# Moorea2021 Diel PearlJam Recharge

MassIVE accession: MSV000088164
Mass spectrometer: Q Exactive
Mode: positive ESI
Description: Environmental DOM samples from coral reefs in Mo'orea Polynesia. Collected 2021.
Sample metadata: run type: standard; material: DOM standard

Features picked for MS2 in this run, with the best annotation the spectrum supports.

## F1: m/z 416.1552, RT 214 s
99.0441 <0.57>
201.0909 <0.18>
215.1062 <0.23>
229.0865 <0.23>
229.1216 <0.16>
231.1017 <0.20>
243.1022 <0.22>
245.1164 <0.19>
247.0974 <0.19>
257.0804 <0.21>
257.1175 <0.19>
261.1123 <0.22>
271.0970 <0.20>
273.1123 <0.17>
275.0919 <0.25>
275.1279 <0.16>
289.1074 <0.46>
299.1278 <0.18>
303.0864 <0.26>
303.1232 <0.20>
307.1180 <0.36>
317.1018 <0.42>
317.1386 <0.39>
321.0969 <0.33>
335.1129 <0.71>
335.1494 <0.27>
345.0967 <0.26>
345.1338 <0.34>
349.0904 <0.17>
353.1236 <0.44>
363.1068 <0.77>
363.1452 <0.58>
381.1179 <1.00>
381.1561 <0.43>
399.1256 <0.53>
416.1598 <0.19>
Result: Likely formula C18H22O10 ([M+NH4]+, ion C18H26NO10+).
Fragment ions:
- 99.0441: C5H7O2+
- 201.0909: C13H13O2+
- 215.1062: C14H15O2+
- 229.1216: C15H17O2+ (C3H9NO8 lost)
- 231.1017: C14H15O3+ (C4H11NO7 lost)
- 243.1022: C15H15O3+ (C3H11NO7 lost)
- 245.1164: C15H17O3+ (C3H9NO7 lost)
- 247.0974: C14H15O4+ (C4H11NO6 lost)
- 257.0804: C15H13O4+ (C3H13NO6 lost)
- 257.1175: C16H17O3+ (C2H9NO7 lost)
- 261.1123: C15H17O4+ (C3H9NO6 lost)
- 271.0970: C16H15O4+ (C2H11NO6 lost)
- 273.1123: C16H17O4+ (C2H9NO6 lost)
- 275.0919: C15H15O5+ (C3H11NO5 lost)
- 275.1279: C16H19O4+ (C2H7NO6 lost)
- 289.1074: C16H17O5+ (C2H9NO5 lost)
- 303.0864: C16H15O6+ (C2H11NO4 lost)
- 303.1232: C17H19O5+ (CH7NO5 lost)
- 307.1180: C16H19O6+ (C2H7NO4 lost)
- 317.1018: C17H17O6+ (CH9NO4 lost)
- 321.0969: C16H17O7+ (C2H9NO3 lost)
- 335.1129: C17H19O7+ (CH7NO3 lost)
- 345.0967: C18H17O7+ (H9NO3 lost)
- 353.1236: C17H21O8+ (CH5NO2 lost)
- 363.1068: C18H19O8+ (2 H2O + NH3 lost)
- 381.1179: C18H21O9+ (H2O + NH3 lost)
- 416.1598: C18H26NO10+ precursor

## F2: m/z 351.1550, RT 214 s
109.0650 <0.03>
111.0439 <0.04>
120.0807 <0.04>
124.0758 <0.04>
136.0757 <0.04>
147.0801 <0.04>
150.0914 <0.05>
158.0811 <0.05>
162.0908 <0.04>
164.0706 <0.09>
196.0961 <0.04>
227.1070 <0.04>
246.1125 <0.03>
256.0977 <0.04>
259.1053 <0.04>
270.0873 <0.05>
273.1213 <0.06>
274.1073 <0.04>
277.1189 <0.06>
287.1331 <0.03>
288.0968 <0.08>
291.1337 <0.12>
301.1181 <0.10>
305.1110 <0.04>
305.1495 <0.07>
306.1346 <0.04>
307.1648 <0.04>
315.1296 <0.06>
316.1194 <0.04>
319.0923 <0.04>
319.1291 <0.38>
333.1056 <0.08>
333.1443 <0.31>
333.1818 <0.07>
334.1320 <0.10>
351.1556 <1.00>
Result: Composition C17H23N2O6+; not identified further.
Fragment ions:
- 109.0650: C7H9O+
- 111.0439: C6H7O2+
- 120.0807: C8H10N+
- 124.0758: C7H10NO+
- 136.0757: C8H10NO+
- 147.0801: C10H11O+
- 150.0914: C9H12NO+
- 158.0811: C7H12NO3+ (C10H11NO3 lost)
- 162.0908: C10H12NO+ (C7H11NO5 lost)
- 164.0706: C9H10NO2+ (C8H13NO4 lost)
- 196.0961: C10H14NO3+ (C7H9NO3 lost)
- 227.1070: C15H15O2+ (C2H8N2O4 lost)
- 246.1125: C14H16NO3+ (C3H7NO3 lost)
- 256.0977: C15H14NO3+ (C2H9NO3 lost)
- 273.1213: C12H19NO6+•
- 274.1073: C15H16NO4+ (C2H7NO2 lost)
- 277.1189: C14H17N2O4+ (C3H6O2 lost)
- 291.1337: C15H19N2O4+ (C2H4O2 lost)
- 301.1181: C16H17N2O4+ (CH6O2 lost)
- 305.1495: C16H21N2O4+ (CH2O2 lost)
- 306.1346: C16H20NO5+ (CH3NO lost)
- 307.1648: C16H23N2O4+ (CO2 lost)
- 319.1291: C16H19N2O5+ (CH4O lost)
- 333.1443: C17H21N2O5+ (H2O lost)
- 351.1556: C17H23N2O6+ precursor

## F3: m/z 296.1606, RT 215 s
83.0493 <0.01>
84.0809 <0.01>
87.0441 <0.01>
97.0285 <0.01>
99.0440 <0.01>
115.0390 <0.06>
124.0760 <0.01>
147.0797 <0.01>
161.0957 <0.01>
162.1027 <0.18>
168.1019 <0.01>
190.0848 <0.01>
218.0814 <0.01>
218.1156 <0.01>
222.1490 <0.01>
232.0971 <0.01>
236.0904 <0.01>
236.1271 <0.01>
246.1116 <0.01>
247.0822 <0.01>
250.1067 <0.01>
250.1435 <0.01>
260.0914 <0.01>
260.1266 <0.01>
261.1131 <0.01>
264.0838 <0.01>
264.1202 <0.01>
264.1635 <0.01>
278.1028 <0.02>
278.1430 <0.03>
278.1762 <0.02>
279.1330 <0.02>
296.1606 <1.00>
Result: Composition C14H22N3O4+; not identified further. Another ion of the same compound would help confirm this.
Fragment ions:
- 83.0493: C5H7O+
- 97.0285: C5H5O2+ (C9H17N3O2 lost)
- 115.0390: C5H7O3+ (C9H15N3O lost)
- 162.1027: C9H12N3+ (C5H10O4 lost)
- 218.0814: C12H12NO3+ (C2H10N2O lost)
- 222.1490: C13H20NO2+ (CH2N2O2 lost)
- 250.1067: C13H16NO4+ (CH6N2 lost)
- 296.1606: C14H22N3O4+ precursor

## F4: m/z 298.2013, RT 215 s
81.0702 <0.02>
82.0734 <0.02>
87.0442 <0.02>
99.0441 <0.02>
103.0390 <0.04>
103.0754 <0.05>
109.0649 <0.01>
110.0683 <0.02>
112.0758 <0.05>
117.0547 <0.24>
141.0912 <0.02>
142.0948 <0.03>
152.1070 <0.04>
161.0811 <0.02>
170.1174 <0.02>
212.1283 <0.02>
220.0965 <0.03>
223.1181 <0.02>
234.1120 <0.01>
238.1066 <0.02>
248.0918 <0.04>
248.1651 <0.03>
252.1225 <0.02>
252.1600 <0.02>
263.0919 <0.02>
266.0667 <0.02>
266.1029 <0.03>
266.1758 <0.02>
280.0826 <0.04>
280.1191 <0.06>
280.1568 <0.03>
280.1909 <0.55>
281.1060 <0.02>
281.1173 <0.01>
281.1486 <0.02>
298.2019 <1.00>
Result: Likely formula C16H27NO4 ([M+H]+, ion C16H28NO4+).
Fragment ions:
- 99.0441: C5H7O2+ (C11H21NO2 lost)
- 103.0390: C4H7O3+ (C12H21NO lost)
- 103.0754: C5H11O2+ (C11H17NO2 lost)
- 112.0758: C6H10NO+ (C10H18O3 lost)
- 117.0547: C5H9O3+ (C11H19NO lost)
- 152.1070: C9H14NO+ (C7H14O3 lost)
- 212.1283: C11H18NO3+ (C5H10O lost)
- 248.1651: C15H22NO2+ (CH6O2 lost)
- 280.1909: C16H26NO3+ (H2O lost)
- 298.2019: C16H28NO4+ precursor

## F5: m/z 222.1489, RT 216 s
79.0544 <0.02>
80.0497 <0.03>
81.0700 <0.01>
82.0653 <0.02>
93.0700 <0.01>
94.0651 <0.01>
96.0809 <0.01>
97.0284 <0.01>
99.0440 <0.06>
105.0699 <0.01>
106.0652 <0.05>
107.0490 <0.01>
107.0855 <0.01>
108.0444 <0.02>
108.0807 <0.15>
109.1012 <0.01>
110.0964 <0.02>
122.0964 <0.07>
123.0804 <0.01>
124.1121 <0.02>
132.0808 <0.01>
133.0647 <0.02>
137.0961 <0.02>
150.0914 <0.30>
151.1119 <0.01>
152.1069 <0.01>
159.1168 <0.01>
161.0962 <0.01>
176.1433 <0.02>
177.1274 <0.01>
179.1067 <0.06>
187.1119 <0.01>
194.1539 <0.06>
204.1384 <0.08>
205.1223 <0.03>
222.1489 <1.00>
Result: Composition C13H20NO2+; not identified further.
Fragment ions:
- 79.0544: C6H7+ (C7H13NO2 lost)
- 80.0497: C5H6N+ (C8H14O2 lost)
- 82.0653: C5H8N+ (C8H12O2 lost)
- 99.0440: C5H7O2+ (C8H13N lost)
- 105.0699: C8H9+ (C5H11NO2 lost)
- 106.0652: C7H8N+ (C6H12O2 lost)
- 107.0855: C8H11+ (C5H9NO2 lost)
- 108.0444: C6H6NO+ (C7H14O lost)
- 108.0807: C7H10N+ (C6H10O2 lost)
- 110.0964: C7H12N+ (C6H8O2 lost)
- 122.0964: C8H12N+ (C5H8O2 lost)
- 123.0804: C8H11O+ (C5H9NO lost)
- 124.1121: C8H14N+ (C5H6O2 lost)
- 132.0808: C9H10N+ (C4H10O2 lost)
- 133.0647: C9H9O+ (C4H11NO lost)
- 137.0961: C9H13O+ (C4H7NO lost)
- 150.0914: C9H12NO+ (C4H8O lost)
- 176.1433: C12H18N+ (CH2O2 lost)
- 177.1274: C12H17O+ (CH3NO lost)
- 179.1067: C11H15O2+ (C2H5N lost)
- 194.1539: C12H20NO+ (CO lost)
- 204.1384: C13H18NO+ (H2O lost)
- 205.1223: C13H17O2+ (NH3 lost)
- 222.1489: C13H20NO2+ precursor

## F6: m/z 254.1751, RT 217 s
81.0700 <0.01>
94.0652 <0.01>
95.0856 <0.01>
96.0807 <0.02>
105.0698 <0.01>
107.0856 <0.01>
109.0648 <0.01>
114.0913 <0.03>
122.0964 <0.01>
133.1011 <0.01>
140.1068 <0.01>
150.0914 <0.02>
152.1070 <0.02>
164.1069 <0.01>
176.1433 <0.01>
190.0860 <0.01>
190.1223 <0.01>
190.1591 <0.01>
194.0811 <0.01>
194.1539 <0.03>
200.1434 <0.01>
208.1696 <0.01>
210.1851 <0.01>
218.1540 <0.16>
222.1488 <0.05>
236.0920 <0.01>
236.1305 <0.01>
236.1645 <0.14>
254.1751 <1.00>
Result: Likely formula C14H23NO3 ([M+H]+, ion C14H24NO3+).
Fragment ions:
- 81.0700: C6H9+ (C8H15NO3 lost)
- 94.0652: C6H8N+ (C8H16O3 lost)
- 95.0856: C7H11+ (C7H13NO3 lost)
- 96.0807: C6H10N+ (C8H14O3 lost)
- 105.0698: C8H9+ (C6H15NO3 lost)
- 107.0856: C8H11+ (C6H13NO3 lost)
- 114.0913: C6H12NO+ (C8H12O2 lost)
- 133.1011: C10H13+ (C4H11NO3 lost)
- 140.1068: C8H14NO+ (C6H10O2 lost)
- 150.0914: C9H12NO+ (C5H12O2 lost)
- 152.1070: C9H14NO+ (C5H10O2 lost)
- 164.1069: C10H14NO+ (C4H10O2 lost)
- 176.1433: C12H18N+ (C2H6O3 lost)
- 190.1223: C12H16NO+ (C2H8O2 lost)
- 190.1591: C13H20N+ (CH2O2 + H2O lost)
- 194.1539: C12H20NO+ (C2H4O2 lost)
- 208.1696: C13H22NO+ (CH2O2 lost)
- 210.1851: C13H24NO+ (CO2 lost)
- 218.1540: C14H20NO+ (2 H2O lost)
- 222.1488: C13H20NO2+ (CH4O lost)
- 236.1645: C14H22NO2+ (H2O lost)
- 254.1751: C14H24NO3+ precursor

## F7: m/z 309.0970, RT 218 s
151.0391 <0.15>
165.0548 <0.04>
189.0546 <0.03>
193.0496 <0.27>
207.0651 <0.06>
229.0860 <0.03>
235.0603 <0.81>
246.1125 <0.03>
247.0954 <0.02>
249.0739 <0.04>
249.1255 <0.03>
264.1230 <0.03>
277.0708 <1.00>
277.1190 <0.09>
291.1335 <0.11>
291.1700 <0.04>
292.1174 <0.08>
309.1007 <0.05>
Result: Likely formula C15H16O7 ([M+H]+, ion C15H17O7+).
Fragment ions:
- 151.0391: C8H7O3+ (C7H10O4 lost)
- 193.0496: C10H9O4+ (C5H8O3 lost)
- 207.0651: C11H11O4+ (C4H6O3 lost)
- 235.0603: C12H11O5+ (C3H6O2 lost)
- 277.0708: C14H13O6+ (CH4O lost)
- 309.1007: C15H17O7+ precursor

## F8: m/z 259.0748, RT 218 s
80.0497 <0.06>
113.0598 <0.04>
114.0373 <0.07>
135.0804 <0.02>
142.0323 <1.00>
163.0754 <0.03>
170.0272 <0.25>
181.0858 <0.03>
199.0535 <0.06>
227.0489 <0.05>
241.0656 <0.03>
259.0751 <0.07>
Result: Likely formula C10H14N2O4S ([M+H]+, ion C10H15N2O4S+). Class: Carboxylic acids and derivatives.
Fragment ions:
- 80.0497: C5H6N+ (C5H9NO4S lost)
- 113.0598: C6H9O2+ (C4H6N2O2S lost)
- 114.0373: C5H8NS+ (C5H7NO4 lost)
- 142.0323: C6H8NOS+ (C4H7NO3 lost)
- 170.0272: C7H8NO2S+ (C3H7NO2 lost)
- 199.0535: C8H11N2O2S+ (C2H4O2 lost)
- 227.0489: C9H11N2O3S+ (CH4O lost)
- 259.0751: C10H15N2O4S+ precursor

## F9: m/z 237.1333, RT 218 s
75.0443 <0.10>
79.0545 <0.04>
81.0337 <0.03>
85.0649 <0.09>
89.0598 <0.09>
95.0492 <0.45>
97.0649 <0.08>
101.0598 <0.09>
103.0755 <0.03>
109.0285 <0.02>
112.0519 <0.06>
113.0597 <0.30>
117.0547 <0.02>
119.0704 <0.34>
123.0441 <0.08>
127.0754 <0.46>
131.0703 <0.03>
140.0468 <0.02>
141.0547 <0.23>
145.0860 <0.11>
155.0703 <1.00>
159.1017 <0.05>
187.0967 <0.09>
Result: Likely formula C10H20O6 ([M+H]+, ion C10H21O6+).
Fragment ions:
- 75.0443: C3H7O2+ (C7H14O4 lost)
- 85.0649: C5H9O+ (C5H12O5 lost)
- 89.0598: C4H9O2+ (C6H12O4 lost)
- 95.0492: C6H7O+ (C4H14O5 lost)
- 97.0649: C6H9O+ (C4H12O5 lost)
- 101.0598: C5H9O2+ (C5H12O4 lost)
- 113.0597: C6H9O2+ (C4H12O4 lost)
- 119.0704: C5H11O3+ (C5H10O3 lost)
- 123.0441: C7H7O2+ (C3H14O4 lost)
- 127.0754: C7H11O2+ (C3H10O4 lost)
- 141.0547: C7H9O3+ (C3H12O3 lost)
- 145.0860: C7H13O3+ (C3H8O3 lost)
- 155.0703: C8H11O3+ (C2H10O3 lost)
- 159.1017: C8H15O3+ (C2H6O3 lost)
- 187.0967: C9H15O4+ (CH6O2 lost)

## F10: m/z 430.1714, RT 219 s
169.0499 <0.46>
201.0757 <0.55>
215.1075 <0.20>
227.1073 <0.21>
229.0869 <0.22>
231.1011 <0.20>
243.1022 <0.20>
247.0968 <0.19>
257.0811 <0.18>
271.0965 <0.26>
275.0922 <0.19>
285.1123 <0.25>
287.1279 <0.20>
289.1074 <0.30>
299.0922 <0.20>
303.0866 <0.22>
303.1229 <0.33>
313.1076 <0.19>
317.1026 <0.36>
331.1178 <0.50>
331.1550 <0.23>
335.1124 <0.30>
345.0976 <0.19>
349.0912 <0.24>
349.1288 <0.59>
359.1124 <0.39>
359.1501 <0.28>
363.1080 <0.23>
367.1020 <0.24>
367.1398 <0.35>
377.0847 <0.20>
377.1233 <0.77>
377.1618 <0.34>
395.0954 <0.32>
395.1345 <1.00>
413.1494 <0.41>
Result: Likely formula C19H24O10 ([M+NH4]+, ion C19H28NO10+).
Fragment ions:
- 169.0499: C8H9O4+
- 201.0757: C9H13O5+
- 215.1075: C14H15O2+
- 227.1073: C15H15O2+
- 229.0869: C14H13O3+
- 231.1011: C14H15O3+ (C5H13NO7 lost)
- 247.0968: C14H15O4+ (C5H13NO6 lost)
- 271.0965: C16H15O4+ (C3H13NO6 lost)
- 285.1123: C17H17O4+ (C2H11NO6 lost)
- 287.1279: C17H19O4+ (C2H9NO6 lost)
- 289.1074: C16H17O5+ (C3H11NO5 lost)
- 299.0922: C17H15O5+ (C2H13NO5 lost)
- 303.0866: C16H15O6+ (C3H13NO4 lost)
- 303.1229: C17H19O5+ (C2H9NO5 lost)
- 313.1076: C18H17O5+ (CH11NO5 lost)
- 317.1026: C17H17O6+ (C2H11NO4 lost)
- 331.1178: C18H19O6+ (CH9NO4 lost)
- 335.1124: C17H19O7+ (C2H9NO3 lost)
- 345.0976: C18H17O7+ (CH11NO3 lost)
- 349.0912: C17H17O8+ (C2H11NO2 lost)
- 349.1288: C18H21O7+ (CH7NO3 lost)
- 359.1124: C19H19O7+ (H9NO3 lost)
- 363.1080: C18H19O8+ (CH9NO2 lost)
- 367.1020: C17H19O9+ (C2H9NO lost)
- 367.1398: C18H23O8+ (CH5NO2 lost)
- 377.1233: C19H21O8+ (2 H2O + NH3 lost)
- 395.1345: C19H23O9+ (H2O + NH3 lost)

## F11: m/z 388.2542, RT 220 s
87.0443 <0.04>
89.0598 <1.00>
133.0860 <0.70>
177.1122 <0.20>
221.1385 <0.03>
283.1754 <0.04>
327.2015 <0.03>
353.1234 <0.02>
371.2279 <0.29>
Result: C16H34O9, seen as [M+NH4]+; assigned to Octaethylene glycol, OCCOCCOCCOCCOCCOCCOCCOCCO. Class: Organooxygen compounds.
Fragment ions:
- 87.0443: C4H7O2+
- 89.0598: C4H9O2+ (piece *CCOCCO)
- 133.0860: C6H13O3+ (piece *CCOCCOCCO)
- 177.1122: C8H17O4+ (piece *CCOCCOCCOCCO)
- 371.2279: C16H35O9+ (NH3 lost)
Structure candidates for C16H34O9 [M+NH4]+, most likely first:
- Octaethylene glycol, OCCOCCOCCOCCOCCOCCOCCOCCO 91%
- other 9%

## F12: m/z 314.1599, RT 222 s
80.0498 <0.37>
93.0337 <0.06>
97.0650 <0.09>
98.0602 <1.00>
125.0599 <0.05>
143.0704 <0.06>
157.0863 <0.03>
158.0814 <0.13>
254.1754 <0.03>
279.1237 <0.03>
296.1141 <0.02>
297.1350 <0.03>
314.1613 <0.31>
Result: Composition C15H24NO6+; not identified further.
Fragment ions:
- 80.0498: C5H6N+
- 93.0337: C6H5O+
- 97.0650: C6H9O+
- 98.0602: C5H8NO+
- 125.0599: C7H9O2+ (C8H15NO4 lost)
- 143.0704: C7H11O3+ (C8H13NO3 lost)
- 158.0814: C7H12NO3+ (C8H12O3 lost)
- 314.1613: C15H24NO6+ precursor

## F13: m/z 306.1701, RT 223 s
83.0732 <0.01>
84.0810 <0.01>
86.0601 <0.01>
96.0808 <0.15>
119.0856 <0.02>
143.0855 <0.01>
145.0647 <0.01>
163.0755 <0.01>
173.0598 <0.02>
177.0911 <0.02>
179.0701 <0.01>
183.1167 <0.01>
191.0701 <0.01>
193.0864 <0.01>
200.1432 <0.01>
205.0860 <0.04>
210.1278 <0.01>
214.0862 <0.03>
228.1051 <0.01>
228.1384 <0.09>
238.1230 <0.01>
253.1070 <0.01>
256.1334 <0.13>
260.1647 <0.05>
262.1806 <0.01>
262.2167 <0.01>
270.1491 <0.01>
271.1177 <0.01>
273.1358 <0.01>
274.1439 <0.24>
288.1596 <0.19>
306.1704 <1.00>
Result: Likely formula C17H23NO4 ([M+H]+, ion C17H24NO4+).
Fragment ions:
- 86.0601: C4H8NO+
- 96.0808: C6H10N+
- 119.0856: C9H11+ (C8H13NO4 lost)
- 143.0855: C11H11+ (C6H13NO4 lost)
- 173.0598: C11H9O2+ (C6H15NO2 lost)
- 177.0911: C11H13O2+ (C6H11NO2 lost)
- 191.0701: C11H11O3+ (C6H13NO lost)
- 200.1432: C14H18N+ (C3H6O4 lost)
- 205.0860: C12H13O3+ (C5H11NO lost)
- 228.1384: C15H18NO+ (C2H6O3 lost)
- 238.1230: C16H16NO+ (CH8O3 lost)
- 256.1334: C16H18NO2+ (CH6O2 lost)
- 260.1647: C16H22NO2+ (CH2O2 lost)
- 270.1491: C17H20NO2+ (2 H2O lost)
- 274.1439: C16H20NO3+ (CH4O lost)
- 288.1596: C17H22NO3+ (H2O lost)
- 306.1704: C17H24NO4+ precursor

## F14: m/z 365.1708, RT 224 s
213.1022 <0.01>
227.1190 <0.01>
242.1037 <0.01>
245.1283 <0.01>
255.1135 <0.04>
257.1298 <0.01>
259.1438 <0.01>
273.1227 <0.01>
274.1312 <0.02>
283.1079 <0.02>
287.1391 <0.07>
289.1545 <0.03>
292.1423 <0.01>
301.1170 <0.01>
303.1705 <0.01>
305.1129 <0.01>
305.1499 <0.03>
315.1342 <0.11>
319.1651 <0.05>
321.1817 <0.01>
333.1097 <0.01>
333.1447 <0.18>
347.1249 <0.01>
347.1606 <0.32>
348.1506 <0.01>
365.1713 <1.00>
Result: Composition C18H25N2O6+; not identified further.
Fragment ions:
- 227.1190: C14H15N2O+ (C4H10O5 lost)
- 255.1135: C15H15N2O2+ (C3H10O4 lost)
- 259.1438: C15H19N2O2+ (C3H6O4 lost)
- 273.1227: C15H17N2O3+ (C3H8O3 lost)
- 283.1079: C16H15N2O3+ (C2H10O3 lost)
- 287.1391: C16H19N2O3+ (C2H6O3 lost)
- 289.1545: C16H21N2O3+ (C2H4O3 lost)
- 305.1499: C16H21N2O4+ (C2H4O2 lost)
- 315.1342: C17H19N2O4+ (CH6O2 lost)
- 319.1651: C17H23N2O4+ (CH2O2 lost)
- 333.1447: C17H21N2O5+ (CH4O lost)
- 347.1606: C18H23N2O5+ (H2O lost)
- 365.1713: C18H25N2O6+ precursor

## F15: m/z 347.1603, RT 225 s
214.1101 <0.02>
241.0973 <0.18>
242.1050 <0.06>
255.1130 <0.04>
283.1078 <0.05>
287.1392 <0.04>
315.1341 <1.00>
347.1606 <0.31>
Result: Composition C18H23N2O5+; not identified further.
Fragment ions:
- 241.0973: C14H13N2O2+ (C4H10O3 lost)
- 255.1130: C15H15N2O2+ (C3H8O3 lost)
- 283.1078: C16H15N2O3+ (C2H8O2 lost)
- 315.1341: C17H19N2O4+ (CH4O lost)
- 347.1606: C18H23N2O5+ precursor

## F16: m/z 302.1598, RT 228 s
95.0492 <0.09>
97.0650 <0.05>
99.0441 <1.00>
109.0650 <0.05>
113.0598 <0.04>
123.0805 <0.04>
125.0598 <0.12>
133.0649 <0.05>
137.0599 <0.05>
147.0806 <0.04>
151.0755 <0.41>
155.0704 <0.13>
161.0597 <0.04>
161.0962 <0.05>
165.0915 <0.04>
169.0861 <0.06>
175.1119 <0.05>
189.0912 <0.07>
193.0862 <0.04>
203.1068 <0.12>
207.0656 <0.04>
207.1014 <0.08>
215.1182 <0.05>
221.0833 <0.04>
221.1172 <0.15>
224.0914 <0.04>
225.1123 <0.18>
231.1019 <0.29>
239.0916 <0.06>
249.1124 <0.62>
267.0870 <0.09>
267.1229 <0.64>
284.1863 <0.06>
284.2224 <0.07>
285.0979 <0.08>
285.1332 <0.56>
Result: Likely formula C14H20O6 ([M+NH4]+, ion C14H24NO6+).
Fragment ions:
- 95.0492: C6H7O+
- 97.0650: C6H9O+
- 99.0441: C5H7O2+
- 109.0650: C7H9O+ (C7H15NO5 lost)
- 113.0598: C6H9O2+ (C8H15NO4 lost)
- 123.0805: C8H11O+ (C6H13NO5 lost)
- 125.0598: C7H9O2+ (C7H15NO4 lost)
- 133.0649: C9H9O+ (C5H15NO5 lost)
- 137.0599: C8H9O2+ (C6H15NO4 lost)
- 147.0806: C10H11O+ (C4H13NO5 lost)
- 151.0755: C9H11O2+ (C5H13NO4 lost)
- 155.0704: C8H11O3+ (C6H13NO3 lost)
- 161.0962: C11H13O+ (C3H11NO5 lost)
- 169.0861: C9H13O3+ (C5H11NO3 lost)
- 175.1119: C12H15O+ (C2H9NO5 lost)
- 189.0912: C12H13O2+ (C2H11NO4 lost)
- 193.0862: C11H13O3+ (C3H11NO3 lost)
- 203.1068: C13H15O2+ (CH9NO4 lost)
- 207.0656: C11H11O4+ (C3H13NO2 lost)
- 207.1014: C12H15O3+ (C2H9NO3 lost)
- 221.1172: C13H17O3+ (CH7NO3 lost)
- 224.0914: C11H14NO4+ (C3H10O2 lost)
- 225.1123: C12H17O4+ (C2H7NO2 lost)
- 231.1019: C14H15O3+ (H9NO3 lost)
- 239.0916: C12H15O5+ (C2H9NO lost)
- 249.1124: C14H17O4+ (2 H2O + NH3 lost)
- 267.1229: C14H19O5+ (H2O + NH3 lost)
- 285.1332: C14H21O6+ (NH3 lost)

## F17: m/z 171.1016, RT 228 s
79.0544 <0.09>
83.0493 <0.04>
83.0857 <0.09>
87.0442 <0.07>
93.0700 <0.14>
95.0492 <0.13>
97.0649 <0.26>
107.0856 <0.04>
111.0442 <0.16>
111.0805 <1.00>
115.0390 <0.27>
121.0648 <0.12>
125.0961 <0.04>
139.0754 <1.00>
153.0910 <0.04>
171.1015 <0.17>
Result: Composition C9H15O3+; not identified further.
Fragment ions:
- 79.0544: C6H7+ (C3H8O3 lost)
- 83.0857: C6H11+ (C3H4O3 lost)
- 87.0442: C4H7O2+ (C5H8O lost)
- 93.0700: C7H9+ (C2H6O3 lost)
- 95.0492: C6H7O+ (C3H8O2 lost)
- 97.0649: C6H9O+ (C3H6O2 lost)
- 111.0442: C6H7O2+ (C3H8O lost)
- 111.0805: C7H11O+ (C2H4O2 lost)
- 115.0390: C5H7O3+ (C4H8 lost)
- 121.0648: C8H9O+ (CH6O2 lost)
- 139.0754: C8H11O2+ (CH4O lost)
- 171.1015: C9H15O3+ precursor

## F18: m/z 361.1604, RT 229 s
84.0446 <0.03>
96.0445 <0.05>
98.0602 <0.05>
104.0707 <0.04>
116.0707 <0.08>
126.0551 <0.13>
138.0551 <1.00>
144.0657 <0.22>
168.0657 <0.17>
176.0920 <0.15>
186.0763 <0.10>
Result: Ion formula probably C15H25N2O8+.
Fragment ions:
- 96.0445: C5H6NO+
- 98.0602: C5H8NO+
- 104.0707: C4H10NO2+
- 116.0707: C5H10NO2+
- 126.0551: C6H8NO2+
- 138.0551: C7H8NO2+
- 144.0657: C6H10NO3+
- 168.0657: C8H10NO3+ (C7H15NO5 lost)
- 176.0920: C7H14NO4+ (C8H11NO4 lost)
- 186.0763: C8H12NO4+ (C7H13NO4 lost)
Structure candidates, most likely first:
- COC(=O)C(C)NC(=O)C(C)OC1C(O)C2COC(O2)C1NC(C)=O as [M+H]+ (in silico) 9%
- COC(=O)C(C)NC(=O)C(C)OC1C(O)C(CO)OC(O)C1NC(C)=O as [M+H-H2O]+ (in silico) 4%
- other 87%
